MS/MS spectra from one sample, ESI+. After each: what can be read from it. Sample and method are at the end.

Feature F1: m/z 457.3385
strong (>30%): 86.0964 [C5H12N+] 185.1649 [C10H21N2O+] 213.1597 [C11H21N2O2+]
medium (5-30%): 72.0808 [C4H10N+] 199.1805 [C11H23N2O+] 227.1755 [C12H23N2O2+] 245.1858 [C12H25N2O3+]
weak (<5%): 70.0652 87.0998 132.1021 231.1705 [C11H23N2O3+]
ID: Composition C23H45N4O5+; not identified further. RT 3.9 min.

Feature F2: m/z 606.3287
strong (>30%): 70.0653 [C4H8N+] 263.1389 [C14H19N2O3+] 360.1916 [C19H26N3O4+]
medium (5-30%): 120.0808 [C8H10N+] 126.0551 [C6H8NO2+] 195.1128 [C10H15N2O2+] 219.1491 [C13H19N2O+]
weak (<5%): 86.0965 98.0603 166.0862 167.1183 247.1443 264.1423 361.1947
ID: C33H44N5O6+; most likely C33H43N5O6 as [M+H]+. No structure assigned. Likely class: Polypeptides. RT 3.9 min.
Possible structures for C33H43N5O6 [M+H]+ (probability): 17% CC(C)C(NC(=O)C(N)Cc1ccccc1)C(=O)N1CCCC1C(=O)N1CCCC1C(=O)NC(Cc1ccccc1)C(=O)O (in silico) | 3% CC(C)C(N)C(=O)NC(Cc1ccccc1)C(=O)N1CCCC1C(=O)N1CCCC1C(=O)NC(Cc1ccccc1)C(=O)O (in silico) | 80% not listed

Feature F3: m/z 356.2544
strong (>30%): 70.0653 [C4H8N+] 183.1492 [C10H19N2O+]
medium (5-30%): 86.0965 [C5H12N+] 146.1176 [C7H16NO2+] 211.1440 [C11H19N2O2+] 259.2008 [C13H27N2O3+ (loss of C5H7NO)]
weak (<5%): 184.1522
ID: C18H34N3O4+; most likely C18H33N3O4 as [M+H]+. No structure assigned. Likely class: Carboxylic acids and derivatives. RT 3.9 min.
Possible structures for C18H33N3O4 [M+H]+ (probability): 5% CCC(C)C(NC(=O)C1CCCN1)C(=O)NC(CC(C)C)C(=O)OC (in silico) | 3% COC(=O)C(CC(C)C)NC(=O)C(CC(C)C)NC(=O)C1CCCN1 (in silico) | 3% CCC(C)C(NC(=O)C1CCCN1)C(=O)NC(C(=O)OC)C(C)CC (in silico) | 89% not listed

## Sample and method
Study organism: Mammalia
Instrument: Q Exactive
Preparation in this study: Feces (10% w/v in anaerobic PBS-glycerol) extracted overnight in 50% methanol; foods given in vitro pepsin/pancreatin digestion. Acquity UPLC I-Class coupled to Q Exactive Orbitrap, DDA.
Extract: 50% methanol
Method: LC-MS/MS, Q Exactive, DDA
Material: in vitro digested food
Data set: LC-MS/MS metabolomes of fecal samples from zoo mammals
